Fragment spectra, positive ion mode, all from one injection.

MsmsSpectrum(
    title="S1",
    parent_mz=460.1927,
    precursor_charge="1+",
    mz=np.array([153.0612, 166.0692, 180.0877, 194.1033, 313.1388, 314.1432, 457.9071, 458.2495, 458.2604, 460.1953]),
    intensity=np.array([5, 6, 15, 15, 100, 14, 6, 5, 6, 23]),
    ion=["", "C5H12NO5+", "C7H10N5O+", "C8H12N5O+", "", "", "", "", "", "C20H26N7O6+ precursor"]
)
5-methyltetrahydrofolic acid, CN1c2c(nc(N)[nH]c2=O)NCC1CNc1ccc(C(=O)NC(CCC(=O)O)C(=O)O)cc1 or a close isomer (C20H25N7O6, [M+H]+). Class: Pteridines and derivatives. (p = 0.92). Elutes at 3.3 min.
Candidates for C20H25N7O6 [M+H]+, with the chance of each: 5-methyltetrahydrofolic acid, CN1c2c(nc(N)[nH]c2=O)NCC1CNc1ccc(C(=O)NC(CCC(=O)O)C(=O)O)cc1 0.45 | other 0.55

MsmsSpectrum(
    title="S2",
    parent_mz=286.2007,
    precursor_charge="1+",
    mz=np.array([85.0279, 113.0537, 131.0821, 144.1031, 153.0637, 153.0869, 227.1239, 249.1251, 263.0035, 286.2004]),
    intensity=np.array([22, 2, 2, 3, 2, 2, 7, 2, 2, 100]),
    ion=["C4H5O2+", "", "", "", "", "", "", "", "", "C15H28NO4+ precursor"]
)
Composition C15H28NO4+; not identified further. Class: Fatty Acyls. (p = 0.98). Elutes at 5.1 min.

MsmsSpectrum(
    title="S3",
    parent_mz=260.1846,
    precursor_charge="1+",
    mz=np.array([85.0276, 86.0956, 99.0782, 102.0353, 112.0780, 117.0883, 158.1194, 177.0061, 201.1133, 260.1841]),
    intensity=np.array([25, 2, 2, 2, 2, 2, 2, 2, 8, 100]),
    ion=["C4H5O2+", "C5H12N+", "", "", "", "", "", "", "", "C13H26NO4+ precursor"]
)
Composition C13H26NO4+; not identified further. (p = 0.99). Elutes at 4.1 min.

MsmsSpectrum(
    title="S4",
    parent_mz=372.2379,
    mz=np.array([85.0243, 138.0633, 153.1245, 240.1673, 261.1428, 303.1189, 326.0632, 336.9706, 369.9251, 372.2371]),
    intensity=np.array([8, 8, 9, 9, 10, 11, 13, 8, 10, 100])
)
Not annotated. Elutes at 5.0 min.

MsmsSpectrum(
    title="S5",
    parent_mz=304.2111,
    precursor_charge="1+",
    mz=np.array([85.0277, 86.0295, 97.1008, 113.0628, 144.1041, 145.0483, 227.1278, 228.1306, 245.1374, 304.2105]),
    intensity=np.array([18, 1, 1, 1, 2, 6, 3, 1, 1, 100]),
    ion=["C4H5O2+", "", "C7H13+", "", "", "C6H9O4+", "C12H19O4+ loss of C3H11NO", "", "C12H21O5+ loss of C3H9N", "C15H30NO5+ precursor"]
)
Composition C15H30NO5+; not identified further. (p = 0.96). Elutes at 4.4 min.

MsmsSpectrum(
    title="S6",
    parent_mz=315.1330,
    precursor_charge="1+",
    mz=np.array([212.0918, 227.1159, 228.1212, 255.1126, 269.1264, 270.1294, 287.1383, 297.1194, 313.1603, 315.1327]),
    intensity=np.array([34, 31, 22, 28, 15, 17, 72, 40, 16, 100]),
    ion=["C10H14NO4+", "C14H15N2O+ loss of C3H4O3", "", "C15H15N2O2+ loss of C2H4O2", "C16H17N2O2+ loss of CH2O2", "", "C16H19N2O3+ loss of CO", "C17H17N2O3+ loss of H2O", "", "C17H19N2O4+ precursor"]
)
Tentative composition C17H19N2O4+. (p = 0.87). Elutes at 5.2 min.

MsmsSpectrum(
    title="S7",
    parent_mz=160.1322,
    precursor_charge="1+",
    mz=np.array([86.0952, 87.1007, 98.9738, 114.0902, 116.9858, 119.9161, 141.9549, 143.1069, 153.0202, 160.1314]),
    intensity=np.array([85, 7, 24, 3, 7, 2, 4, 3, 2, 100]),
    ion=["C5H12N+ loss of C3H6O2", "", "", "", "", "", "", "", "", "C8H18NO2+ precursor"]
)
Composition C8H18NO2+; not identified further. (p = 0.99). Elutes at 3.6 min.

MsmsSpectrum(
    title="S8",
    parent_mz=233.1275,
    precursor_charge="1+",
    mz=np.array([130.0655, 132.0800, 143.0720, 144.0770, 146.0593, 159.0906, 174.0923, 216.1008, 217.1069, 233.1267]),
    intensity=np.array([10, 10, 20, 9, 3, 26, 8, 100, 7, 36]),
    ion=["C9H8N+", "C9H10N+", "", "", "", "C10H11N2+ loss of C3H6O2", "", "C13H14NO2+ loss of NH3", "", "C13H17N2O2+ precursor"]
)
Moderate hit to Tryptophan ethyl ester, CCOC(=O)C(N)Cc1c[nH]c2ccccc12; C13H16N2O2 as [M+H]+. The formula is firmer than the structure. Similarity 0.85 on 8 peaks. Elutes at 4.3 min.

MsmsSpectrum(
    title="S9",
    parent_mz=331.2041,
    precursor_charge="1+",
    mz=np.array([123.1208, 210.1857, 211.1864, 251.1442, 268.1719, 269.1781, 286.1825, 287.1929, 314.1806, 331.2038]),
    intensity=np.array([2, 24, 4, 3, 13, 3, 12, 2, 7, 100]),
    ion=["", "C13H24NO+", "", "C15H23OS+ loss of CH8N2O2", "C15H26NOS+ loss of CH5NO2", "", "C15H28NO2S+ loss of CH3NO", "", "", "C16H31N2O3S+ precursor"]
)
Composition C16H31N2O3S+; not identified further. Class: Carboxylic acids and derivatives. (p = 0.96). Elutes at 5.3 min.

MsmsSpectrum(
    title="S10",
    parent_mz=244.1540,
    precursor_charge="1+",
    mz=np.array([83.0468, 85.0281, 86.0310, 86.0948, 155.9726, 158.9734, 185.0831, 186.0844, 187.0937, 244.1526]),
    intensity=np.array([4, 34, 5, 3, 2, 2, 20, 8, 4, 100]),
    ion=["", "C4H5O2+", "", "C5H12N+", "", "", "", "", "C9H15O4+ loss of C3H7N", "C12H22NO4+ precursor"]
)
Composition C12H22NO4+; not identified further. (p = 0.97). Elutes at 3.4 min.

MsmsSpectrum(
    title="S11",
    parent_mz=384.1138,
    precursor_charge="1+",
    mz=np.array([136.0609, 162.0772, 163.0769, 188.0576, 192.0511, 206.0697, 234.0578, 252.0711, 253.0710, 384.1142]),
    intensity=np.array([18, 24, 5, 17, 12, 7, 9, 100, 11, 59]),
    ion=["", "C7H8N5+", "", "", "C7H6N5O2+", "C13H8N3+", "", "C9H10N5O4+ from *n1cnc2c(NC(CC(=O)O)C(=O)O)ncnc21", "", "C14H18N5O8+ precursor"]
)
[M+H]+, C14H17N5O8, O=C(O)CC(Nc1ncnc2c1ncn2C1OC(CO)C(O)C1O)C(=O)O, S-N6-succinyladenosine [level 2]. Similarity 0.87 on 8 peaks. Elutes at 3.2 min.

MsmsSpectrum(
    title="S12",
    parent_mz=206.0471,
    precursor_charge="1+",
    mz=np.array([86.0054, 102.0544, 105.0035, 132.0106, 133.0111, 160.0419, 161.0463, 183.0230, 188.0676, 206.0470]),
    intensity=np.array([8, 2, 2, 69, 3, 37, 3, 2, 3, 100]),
    ion=["C3H4NS+", "", "", "C4H6NO2S+ loss of C3H6O2", "", "C6H10NO2S+ loss of CH2O2", "", "", "", "C7H12NO4S+ precursor"]
)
Likely formula C7H11NO4S ([M+H]+, ion C7H12NO4S+). Class: Carboxylic acids and derivatives. (p = 0.93). Elutes at 3.5 min.
Candidates for C7H11NO4S [M+H]+, with the chance of each: 2-ethoxycarbonyl-1,3-thiazolidine-4-carboxylic acid, CCOC(=O)C1NC(C(=O)O)CS1 0.18 | CC(C(=O)O)C1NC(C(=O)O)CS1 (in silico) 0.09 | other 0.73

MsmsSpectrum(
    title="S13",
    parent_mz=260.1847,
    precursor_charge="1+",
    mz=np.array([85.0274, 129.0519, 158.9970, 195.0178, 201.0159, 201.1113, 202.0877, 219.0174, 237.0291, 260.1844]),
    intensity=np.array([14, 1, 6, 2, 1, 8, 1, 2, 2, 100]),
    ion=["C4H5O2+", "", "", "", "", "C10H17O4+ loss of C3H9N", "", "", "", "C13H26NO4+ precursor"]
)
Composition C13H26NO4+; not identified further. Class: Fatty Acyls. (p = 0.94). Elutes at 4.0 min.

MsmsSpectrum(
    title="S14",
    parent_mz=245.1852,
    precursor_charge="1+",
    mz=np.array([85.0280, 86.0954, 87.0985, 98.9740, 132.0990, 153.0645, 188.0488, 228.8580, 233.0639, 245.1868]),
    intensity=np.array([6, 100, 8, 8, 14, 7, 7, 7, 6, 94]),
    ion=["C4H5O2+", "C5H12N+", "", "", "", "", "", "", "", "C12H25N2O3+ precursor"]
)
Likely formula C12H24N2O3 ([M+H]+, ion C12H25N2O3+). Class: Carboxylic acids and derivatives. (p = 0.95). Elutes at 3.7 min.
Candidates for C12H24N2O3 [M+H]+, with the chance of each: Leucylleucine, CC(C)CC(N)C(=O)NC(CC(C)C)C(=O)O 0.11 | H-Leu-Ile-OH, CCC(C)C(NC(=O)C(N)CC(C)C)C(=O)O 0.08 | H-Ile-Leu-OH, CCC(C)C(N)C(=O)NC(CC(C)C)C(=O)O 0.03 | other 0.78

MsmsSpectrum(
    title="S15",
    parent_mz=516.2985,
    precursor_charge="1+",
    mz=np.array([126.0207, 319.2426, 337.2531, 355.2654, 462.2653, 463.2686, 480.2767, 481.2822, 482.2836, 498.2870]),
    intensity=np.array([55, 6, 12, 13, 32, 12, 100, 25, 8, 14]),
    ion=["C2H8NO3S+", "", "", "C21H39O2S+", "C26H40NO4S+ loss of 3 H2O", "", "C26H42NO5S+ loss of 2 H2O", "", "", "C26H44NO6S+ loss of H2O"]
)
Formula C26H45NO7S, ion [M+H]+. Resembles taurohyocholic acid (CC(CCC(=O)NCCS(=O)(=O)O)C1CCC2C3C(O)C(O)C4CC(O)CCC4(C)C3CCC12C) but not peak for peak; possibly an isomer. Belongs to Lipids and lipid-like molecules > Steroids and steroid derivatives. Elutes at 5.4 min.

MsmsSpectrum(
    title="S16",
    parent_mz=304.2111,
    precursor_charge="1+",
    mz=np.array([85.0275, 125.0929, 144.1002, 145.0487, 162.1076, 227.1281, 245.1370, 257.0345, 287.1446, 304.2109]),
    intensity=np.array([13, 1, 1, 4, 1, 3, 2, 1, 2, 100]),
    ion=["C4H5O2+", "", "C7H14NO2+", "C6H9O4+", "", "C12H19O4+ loss of C3H11NO", "C12H21O5+ loss of C3H9N", "", "", "C15H30NO5+ precursor"]
)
acylcarnitine; CAR 8:0;O; C15H29NO5; [M+H]+. The places of the oxygens and of any double bond are not determined. Elutes at 4.4 min.

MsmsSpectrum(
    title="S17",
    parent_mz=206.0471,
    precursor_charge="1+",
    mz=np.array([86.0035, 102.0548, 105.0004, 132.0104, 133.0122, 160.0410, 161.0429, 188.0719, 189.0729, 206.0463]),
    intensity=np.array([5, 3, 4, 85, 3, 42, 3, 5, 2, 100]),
    ion=["", "", "C3H5O2S+", "C4H6NO2S+ loss of C3H6O2", "", "C6H10NO2S+ loss of CH2O2", "", "", "", "C7H12NO4S+ precursor"]
)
Likely formula C7H11NO4S ([M+H]+, ion C7H12NO4S+). Class: Carboxylic acids and derivatives. (p = 0.94). Elutes at 3.5 min.
Candidates for C7H11NO4S [M+H]+, with the chance of each: 2-ethoxycarbonyl-1,3-thiazolidine-4-carboxylic acid, CCOC(=O)C1NC(C(=O)O)CS1 0.18 | CC(C(=O)O)C1NC(C(=O)O)CS1 (in silico) 0.09 | other 0.73

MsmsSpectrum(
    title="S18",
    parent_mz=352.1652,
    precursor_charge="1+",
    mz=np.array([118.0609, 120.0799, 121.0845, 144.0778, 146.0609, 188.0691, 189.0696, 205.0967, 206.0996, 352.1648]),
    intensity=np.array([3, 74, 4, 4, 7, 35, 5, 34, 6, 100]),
    ion=["", "C8H10N+ phenylalanine immonium", "", "", "", "C11H10NO2+ from *C(Cc1c[nH]c2ccccc12)C(=O)O", "", "C11H13N2O2+ from *NC(Cc1c[nH]c2ccccc12)C(=O)O", "", "C20H22N3O3+ precursor"]
)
[M+H]+ of H-phe-trp-oh (C20H21N3O3); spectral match. NC(Cc1ccccc1)C(=O)NC(Cc1c[nH]c2ccccc12)C(=O)O. (Organic acids and derivatives > Carboxylic acids and derivatives). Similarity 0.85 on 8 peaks. Elutes at 4.4 min.

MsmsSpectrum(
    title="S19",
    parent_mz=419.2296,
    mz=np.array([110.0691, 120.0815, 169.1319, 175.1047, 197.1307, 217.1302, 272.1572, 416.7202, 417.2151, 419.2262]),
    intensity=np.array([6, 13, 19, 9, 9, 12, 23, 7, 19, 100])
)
Unknown. Elutes at 4.0 min.

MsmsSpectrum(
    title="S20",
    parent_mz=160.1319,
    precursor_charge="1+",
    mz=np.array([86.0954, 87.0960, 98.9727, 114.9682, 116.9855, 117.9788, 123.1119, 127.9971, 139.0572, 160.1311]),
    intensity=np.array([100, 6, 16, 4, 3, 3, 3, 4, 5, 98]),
    ion=["C5H12N+ loss of C3H6O2", "", "", "", "", "", "", "", "", "C8H18NO2+ precursor"]
)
Composition C8H18NO2+; not identified further. (p = 0.99). Elutes at 3.7 min.

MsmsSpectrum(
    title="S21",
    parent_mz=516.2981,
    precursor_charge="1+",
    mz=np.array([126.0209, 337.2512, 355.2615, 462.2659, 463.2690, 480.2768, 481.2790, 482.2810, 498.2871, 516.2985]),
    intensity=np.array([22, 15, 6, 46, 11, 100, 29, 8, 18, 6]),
    ion=["C2H8NO3S+", "", "", "C26H40NO4S+ loss of 3 H2O", "", "C26H42NO5S+ loss of 2 H2O", "", "", "C26H44NO6S+ loss of H2O", "C26H46NO7S+ precursor"]
)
C26H45NO7S, seen as [M+H]+. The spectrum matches taurohyocholic acid, CC(CCC(=O)NCCS(=O)(=O)O)C1CCC2C3C(O)C(O)C4CC(O)CCC4(C)C3CCC12C (MSI level 2). Class: Lipids and lipid-like molecules > Steroids and steroid derivatives. Elutes at 5.3 min.

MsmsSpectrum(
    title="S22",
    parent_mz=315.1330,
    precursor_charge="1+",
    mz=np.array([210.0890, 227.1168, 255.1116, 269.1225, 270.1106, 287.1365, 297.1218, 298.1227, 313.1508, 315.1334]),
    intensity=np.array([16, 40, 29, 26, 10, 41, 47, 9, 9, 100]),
    ion=["C14H12NO+", "C14H15N2O+ loss of C3H4O3", "C15H15N2O2+ loss of C2H4O2", "", "C16H16NO3+ loss of CH3NO", "C16H19N2O3+ loss of CO", "C17H17N2O3+ loss of H2O", "", "", "C17H19N2O4+ precursor"]
)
Likely formula C17H18N2O4 ([M+H]+, ion C17H19N2O4+). (p = 0.92). Elutes at 5.2 min.
Candidates for C17H18N2O4 [M+H]+, with the chance of each: C=CC1=C(C)C(=O)NC1=Cc1[nH]c(C=O)c(CCC(=O)O)c1C 0.18 | C=CC1=C(C)C(=Cc2[nH]c(C=O)c(CCC(=O)O)c2C)NC1=O 0.09 | other 0.73

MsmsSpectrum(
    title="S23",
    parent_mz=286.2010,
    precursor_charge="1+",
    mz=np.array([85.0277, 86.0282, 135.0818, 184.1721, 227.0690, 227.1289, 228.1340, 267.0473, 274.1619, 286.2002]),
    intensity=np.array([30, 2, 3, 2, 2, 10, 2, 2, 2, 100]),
    ion=["C4H5O2+", "", "", "", "", "", "", "", "", "C15H28NO4+ precursor"]
)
Composition C15H28NO4+; not identified further. Class: Fatty Acyls. (p = 1.00). Elutes at 4.9 min.

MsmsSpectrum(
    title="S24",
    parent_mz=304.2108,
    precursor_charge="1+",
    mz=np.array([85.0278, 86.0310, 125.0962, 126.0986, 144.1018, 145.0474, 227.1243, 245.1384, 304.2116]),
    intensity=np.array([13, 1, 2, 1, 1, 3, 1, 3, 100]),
    ion=["C4H5O2+", "", "C8H13O+", "", "C7H14NO2+", "C6H9O4+", "C12H19O4+ loss of C3H11NO", "C12H21O5+ loss of C3H9N", "C15H30NO5+ precursor"]
)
Lipid: CAR 8:0;O (C15H29NO5, [M+H]+). The places of the oxygens and of any double bond are not determined. Elutes at 4.4 min.

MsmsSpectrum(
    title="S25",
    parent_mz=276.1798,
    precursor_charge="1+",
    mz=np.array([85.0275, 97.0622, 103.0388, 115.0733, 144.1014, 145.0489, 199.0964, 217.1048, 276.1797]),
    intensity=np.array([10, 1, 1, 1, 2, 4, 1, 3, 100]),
    ion=["C4H5O2+", "", "C4H7O3+", "C6H11O2+", "C7H14NO2+", "C6H9O4+", "C10H15O4+ loss of C3H11NO", "C10H17O5+ loss of C3H9N", "C13H26NO5+ precursor"]
)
acylcarnitine; CAR 6:0;O; C13H25NO5; [M+H]+. Elutes at 3.2 min.

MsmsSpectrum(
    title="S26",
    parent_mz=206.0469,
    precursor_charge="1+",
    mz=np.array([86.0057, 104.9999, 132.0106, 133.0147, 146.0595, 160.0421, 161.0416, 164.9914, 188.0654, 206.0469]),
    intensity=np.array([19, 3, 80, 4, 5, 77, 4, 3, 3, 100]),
    ion=["C3H4NS+", "C3H5O2S+", "C4H6NO2S+ loss of C3H6O2", "", "", "C6H10NO2S+ loss of CH2O2", "", "", "", "C7H12NO4S+ precursor"]
)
Likely formula C7H11NO4S ([M+H]+, ion C7H12NO4S+). Class: Carboxylic acids and derivatives. (p = 0.94). Elutes at 3.5 min.
Candidates for C7H11NO4S [M+H]+, with the chance of each: 2-ethoxycarbonyl-1,3-thiazolidine-4-carboxylic acid, CCOC(=O)C1NC(C(=O)O)CS1 0.18 | CC(C(=O)O)C1NC(C(=O)O)CS1 (in silico) 0.09 | other 0.73

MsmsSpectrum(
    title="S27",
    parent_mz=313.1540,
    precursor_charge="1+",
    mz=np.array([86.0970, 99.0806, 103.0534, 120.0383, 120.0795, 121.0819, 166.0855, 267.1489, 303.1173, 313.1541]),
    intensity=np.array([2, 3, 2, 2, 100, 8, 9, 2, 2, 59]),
    ion=["", "", "", "", "C8H10N+", "", "C9H12NO2+", "", "", "C18H21N2O3+ precursor"]
)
Phe-Phe, NC(Cc1ccccc1)C(=O)NC(Cc1ccccc1)C(=O)O or a close isomer (C18H20N2O3, [M+H]+). Class: Carboxylic acids and derivatives. (p = 0.94). Elutes at 4.3 min.
Candidates for C18H20N2O3 [M+H]+, with the chance of each: Phe-Phe, NC(Cc1ccccc1)C(=O)NC(Cc1ccccc1)C(=O)O 0.94 | other 0.06

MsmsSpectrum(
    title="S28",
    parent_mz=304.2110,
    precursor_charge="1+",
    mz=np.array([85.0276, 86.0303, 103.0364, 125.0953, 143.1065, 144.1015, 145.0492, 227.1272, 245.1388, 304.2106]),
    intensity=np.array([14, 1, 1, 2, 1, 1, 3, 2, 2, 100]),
    ion=["C4H5O2+", "", "", "C8H13O+", "C8H15O2+", "C7H14NO2+", "C6H9O4+", "C12H19O4+ loss of C3H11NO", "C12H21O5+ loss of C3H9N", "C15H30NO5+ precursor"]
)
CAR 8:0;O, C15H29NO5, [M+H]+; acylcarnitine by its class-specific fragments. Elutes at 4.3 min.

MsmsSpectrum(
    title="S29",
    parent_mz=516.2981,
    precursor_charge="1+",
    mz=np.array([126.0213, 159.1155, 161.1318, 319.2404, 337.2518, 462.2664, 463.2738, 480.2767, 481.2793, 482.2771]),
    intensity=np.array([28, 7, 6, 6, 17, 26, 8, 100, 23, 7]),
    ion=["C2H8NO3S+", "C12H15+", "C12H17+", "", "", "C26H40NO4S+ loss of 3 H2O", "", "C26H42NO5S+ loss of 2 H2O", "", ""]
)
Level 3: C26H45NO7S | [M+H]+ | taurohyocholic acid or isomer | C12(C)CCC3C(C(O)C(O)C4CC(O)CCC43C)C1CCC2C(C)CCC(=O)NCCS(=O)(=O)O. Compound class: Steroids and steroid derivatives. Elutes at 5.4 min.

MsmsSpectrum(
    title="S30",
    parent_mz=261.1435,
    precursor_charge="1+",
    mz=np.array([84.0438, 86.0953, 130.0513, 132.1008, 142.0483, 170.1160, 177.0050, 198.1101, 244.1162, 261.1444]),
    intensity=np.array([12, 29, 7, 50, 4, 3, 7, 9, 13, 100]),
    ion=["C4H6NO+", "C5H12N+", "", "C6H14NO2+", "C6H8NO3+", "C9H16NO2+ loss of C2H5NO3", "", "C10H16NO3+ loss of CH5NO2", "C11H18NO5+ loss of NH3", "C11H21N2O5+ precursor"]
)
Formula C11H20N2O5, ion [M+H]+. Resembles gamma-Glutamylleucine (CC(C)CC(NC(=O)CCC(N)C(=O)O)C(=O)O) but not peak for peak; possibly an isomer. Belongs to Organic acids and derivatives > Carboxylic acids and derivatives. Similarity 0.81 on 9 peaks. Elutes at 3.2 min.

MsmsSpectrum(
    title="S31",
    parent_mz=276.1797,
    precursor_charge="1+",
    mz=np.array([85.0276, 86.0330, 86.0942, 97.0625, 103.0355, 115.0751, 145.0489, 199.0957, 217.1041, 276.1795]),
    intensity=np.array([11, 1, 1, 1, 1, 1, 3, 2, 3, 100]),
    ion=["C4H5O2+", "", "", "", "", "C6H11O2+", "C6H9O4+", "C10H15O4+ loss of C3H11NO", "C10H17O5+ loss of C3H9N", "C13H26NO5+ precursor"]
)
Composition C13H26NO5+; not identified further. Class: Fatty Acyls. (p = 1.00). Elutes at 3.3 min.

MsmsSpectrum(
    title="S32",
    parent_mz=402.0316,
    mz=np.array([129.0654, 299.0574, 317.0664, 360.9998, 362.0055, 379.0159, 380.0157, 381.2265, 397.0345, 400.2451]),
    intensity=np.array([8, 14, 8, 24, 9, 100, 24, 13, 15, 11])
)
No confident match or formula. Elutes at 5.0 min.

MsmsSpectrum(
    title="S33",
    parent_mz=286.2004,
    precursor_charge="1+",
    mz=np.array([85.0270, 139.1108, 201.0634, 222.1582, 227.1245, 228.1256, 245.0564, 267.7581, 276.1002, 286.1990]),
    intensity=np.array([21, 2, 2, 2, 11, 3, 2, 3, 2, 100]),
    ion=["C4H5O2+", "C9H15O+", "", "", "C12H19O4+ loss of C3H9N", "", "", "", "", "C15H28NO4+ precursor"]
)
Composition C15H28NO4+; not identified further. Class: Fatty Acyls. (p = 0.96). Elutes at 4.9 min.

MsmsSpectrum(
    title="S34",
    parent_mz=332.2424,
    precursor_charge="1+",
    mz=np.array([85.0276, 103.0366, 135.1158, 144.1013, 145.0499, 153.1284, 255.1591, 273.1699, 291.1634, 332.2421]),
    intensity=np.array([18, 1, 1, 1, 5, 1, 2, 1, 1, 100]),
    ion=["C4H5O2+", "", "", "C7H14NO2+", "C6H9O4+", "", "C14H23O4+ loss of C3H11NO", "C14H25O5+ loss of C3H9N", "", "C17H34NO5+ precursor"]
)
Level 3: CAR 10:0;O | C17H33NO5 | [M+H]+. Elutes at 5.4 min.

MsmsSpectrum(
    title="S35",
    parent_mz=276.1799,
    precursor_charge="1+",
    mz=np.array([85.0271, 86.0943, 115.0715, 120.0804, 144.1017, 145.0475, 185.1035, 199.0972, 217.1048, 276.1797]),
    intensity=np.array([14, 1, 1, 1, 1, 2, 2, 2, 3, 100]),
    ion=["C4H5O2+", "", "", "C8H10N+", "C7H14NO2+", "C6H9O4+", "", "", "C10H17O5+ loss of C3H9N", "C13H26NO5+ precursor"]
)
Fragments are those of a acylcarnitine. Mass fits CAR 6:0;O, C13H25NO5, as [M+H]+. Elutes at 3.2 min.

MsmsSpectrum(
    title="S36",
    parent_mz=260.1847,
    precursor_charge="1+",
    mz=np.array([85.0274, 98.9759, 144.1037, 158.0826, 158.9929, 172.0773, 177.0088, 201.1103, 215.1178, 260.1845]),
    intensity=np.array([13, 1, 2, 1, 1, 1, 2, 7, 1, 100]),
    ion=["C4H5O2+", "", "", "", "", "", "", "C10H17O4+ loss of C3H9N", "", "C13H26NO4+ precursor"]
)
Composition C13H26NO4+; not identified further. Class: Fatty Acyls. (p = 0.96). Elutes at 4.2 min.

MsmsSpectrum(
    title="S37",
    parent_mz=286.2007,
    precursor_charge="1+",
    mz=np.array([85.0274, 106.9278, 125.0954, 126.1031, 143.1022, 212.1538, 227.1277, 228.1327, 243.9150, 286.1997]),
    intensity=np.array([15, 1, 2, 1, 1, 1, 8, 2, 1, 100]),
    ion=["C4H5O2+", "", "C8H13O+", "", "", "", "C12H19O4+ loss of C3H9N", "", "", "C15H28NO4+ precursor"]
)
Composition C15H28NO4+; not identified further. Class: Fatty Acyls. (p = 0.98). Elutes at 4.9 min.

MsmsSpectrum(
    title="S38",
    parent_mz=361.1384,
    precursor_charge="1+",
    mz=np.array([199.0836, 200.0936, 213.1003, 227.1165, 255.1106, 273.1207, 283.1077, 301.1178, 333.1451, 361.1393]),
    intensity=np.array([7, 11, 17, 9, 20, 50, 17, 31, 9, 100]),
    ion=["C12H11N2O+", "", "C13H13N2O+", "C14H15N2O+", "C15H15N2O2+", "C15H17N2O3+ loss of C3H4O3", "C16H15N2O3+ loss of C2H6O3", "C16H17N2O4+ loss of C2H4O2", "C17H21N2O5+ loss of CO", "C18H21N2O6+ precursor"]
)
Likely formula C18H20N2O6 ([M+H]+, ion C18H21N2O6+). (p = 0.94). Elutes at 4.2 min.
Candidates for C18H20N2O6 [M+H]+, with the chance of each: CC1=C(CCC(=O)O)C(=Cc2[nH]c(C=O)c(C)c2CCC(=O)O)NC1=O (in silico) 0.09 | Cc1c(-c2[nH]c(C=O)c(CCC(=O)O)c2C)[nH]c(C=O)c1CCC(=O)O (in silico) 0.03 | Cc1c(C=O)[nH]c(-c2[nH]c(C=O)c(C)c2CCC(=O)O)c1CCC(=O)O (in silico) 0.03 | other 0.85

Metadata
Sample origin: Mus musculus
Instrument: Bruker impact HD (Q-TOF)
Study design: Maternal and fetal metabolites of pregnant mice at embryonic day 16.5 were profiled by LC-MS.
Run details: time: embryonic day 16.5
Title: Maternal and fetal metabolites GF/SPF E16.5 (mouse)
